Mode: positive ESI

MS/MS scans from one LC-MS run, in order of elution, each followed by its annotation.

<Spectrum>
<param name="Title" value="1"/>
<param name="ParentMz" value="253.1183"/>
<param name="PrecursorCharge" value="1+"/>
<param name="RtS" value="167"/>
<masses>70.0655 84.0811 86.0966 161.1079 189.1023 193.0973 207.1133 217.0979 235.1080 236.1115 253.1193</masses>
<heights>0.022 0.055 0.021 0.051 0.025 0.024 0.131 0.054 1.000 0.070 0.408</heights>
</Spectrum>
Ion C12H17N2O4+, likely [M+H]+ of C12H16N2O4; structure open.
Peaks:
m/z 84.0811 C5H10N+
m/z 161.1079 C10H13N2+
m/z 207.1133 C11H15N2O2+
m/z 217.0979 C12H13N2O2+
m/z 235.1080 C12H15N2O3+
m/z 253.1193 C12H17N2O4+ (precursor)
Structure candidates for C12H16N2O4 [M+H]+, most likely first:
3-ethyl-2,5-pyrazinedipropanoic acid, CCc1nc(CCC(=O)O)cnc1CCC(=O)O (0.32)
Cc1nc(CCC(=O)O)c(C)nc1CCC(=O)O (0.13)
OCC1Cc2nc3c(nc2CO1)C(CO)OCC3 (0.05)
none of these (0.50)

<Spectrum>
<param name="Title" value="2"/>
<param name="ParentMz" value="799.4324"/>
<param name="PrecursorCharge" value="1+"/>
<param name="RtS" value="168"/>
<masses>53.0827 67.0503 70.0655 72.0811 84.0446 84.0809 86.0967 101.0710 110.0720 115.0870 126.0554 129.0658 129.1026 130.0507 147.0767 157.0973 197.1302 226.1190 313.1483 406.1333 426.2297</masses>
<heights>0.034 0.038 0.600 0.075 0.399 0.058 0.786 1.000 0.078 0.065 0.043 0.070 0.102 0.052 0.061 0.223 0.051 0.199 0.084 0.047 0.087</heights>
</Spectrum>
Ion C34H59N10O12+, likely [M+H]+ of C34H58N10O12; structure open.
Peaks:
m/z 70.0655 C4H8N+
m/z 72.0811 C4H10N+
m/z 84.0446 C4H6NO+
m/z 84.0809 C5H10N+
m/z 86.0967 C5H12N+
m/z 101.0710 C4H9N2O+
m/z 110.0720 C5H8N3+
m/z 115.0870 C5H11N2O+
m/z 126.0554 C6H8NO2+
m/z 129.0658 C5H9N2O2+
m/z 129.1026 C6H13N2O+
m/z 130.0507 C5H8NO3+
m/z 147.0767 C5H11N2O3+
m/z 157.0973 C7H13N2O2+
m/z 226.1190 C10H16N3O3+

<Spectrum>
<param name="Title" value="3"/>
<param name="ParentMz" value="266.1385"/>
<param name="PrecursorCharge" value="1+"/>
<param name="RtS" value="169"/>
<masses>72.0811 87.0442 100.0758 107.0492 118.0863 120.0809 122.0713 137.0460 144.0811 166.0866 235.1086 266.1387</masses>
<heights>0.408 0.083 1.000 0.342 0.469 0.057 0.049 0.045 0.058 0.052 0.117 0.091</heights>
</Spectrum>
The ion is C14H20NO4+.
Peaks:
m/z 72.0811 C4H10N+
m/z 87.0442 C4H7O2+
m/z 100.0758 C5H10NO+
m/z 107.0492 C7H7O+
m/z 118.0863 C5H12NO2+
m/z 120.0809 C8H10N+
m/z 144.0811 C10H10N+
m/z 166.0866 C9H12NO2+
m/z 266.1387 C14H20NO4+ (precursor)

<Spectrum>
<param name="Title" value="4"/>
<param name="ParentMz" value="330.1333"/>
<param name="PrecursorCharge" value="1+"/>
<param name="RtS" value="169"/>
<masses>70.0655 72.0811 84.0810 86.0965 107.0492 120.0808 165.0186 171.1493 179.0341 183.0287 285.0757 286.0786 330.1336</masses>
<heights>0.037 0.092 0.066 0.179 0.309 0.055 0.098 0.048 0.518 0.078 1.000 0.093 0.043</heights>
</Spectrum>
Ion C18H20NO5+, likely [M+H]+ of C18H19NO5; structure open.
Peaks:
m/z 72.0811 C4H10N+
m/z 84.0810 C5H10N+
m/z 86.0965 C5H12N+
m/z 107.0492 C7H7O+
m/z 120.0808 C8H10N+
m/z 165.0186 C8H5O4+
m/z 179.0341 C9H7O4+
m/z 183.0287 C8H7O5+
m/z 285.0757 C16H13O5+
m/z 330.1336 C18H20NO5+ (precursor)
Structure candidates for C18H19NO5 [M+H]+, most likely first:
CN(C)Cc1c(O)cc2c(c1O)C(=O)C(c1ccc(O)cc1)CO2 (in silico) (0.07)
CN(C)Cc1c(O)cc2c(c1O)C(=O)CC(c1ccc(O)cc1)O2 (in silico) (0.04)
none of these (0.89)

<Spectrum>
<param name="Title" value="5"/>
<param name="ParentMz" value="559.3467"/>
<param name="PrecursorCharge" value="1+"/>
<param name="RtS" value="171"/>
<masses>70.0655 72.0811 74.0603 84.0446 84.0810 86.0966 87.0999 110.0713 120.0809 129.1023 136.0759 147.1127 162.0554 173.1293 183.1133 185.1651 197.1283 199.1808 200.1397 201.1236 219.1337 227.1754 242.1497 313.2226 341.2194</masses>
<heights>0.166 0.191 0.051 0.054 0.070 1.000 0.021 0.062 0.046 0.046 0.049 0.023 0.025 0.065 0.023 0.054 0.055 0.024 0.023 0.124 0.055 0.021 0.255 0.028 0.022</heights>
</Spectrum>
The ion is C25H47N6O8+.
Peaks:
m/z 70.0655 C4H8N+
m/z 72.0811 C4H10N+
m/z 74.0603 C3H8NO+
m/z 84.0446 C4H6NO+
m/z 84.0810 C5H10N+
m/z 86.0966 C5H12N+
m/z 110.0713 C5H8N3+
m/z 120.0809 C8H10N+
m/z 129.1023 C6H13N2O+
m/z 136.0759 C8H10NO+
m/z 173.1293 C8H17N2O2+
m/z 185.1651 C10H21N2O+
m/z 197.1283 C10H17N2O2+
m/z 201.1236 C9H17N2O3+
m/z 219.1337 C9H19N2O4+
m/z 242.1497 C11H20N3O3+
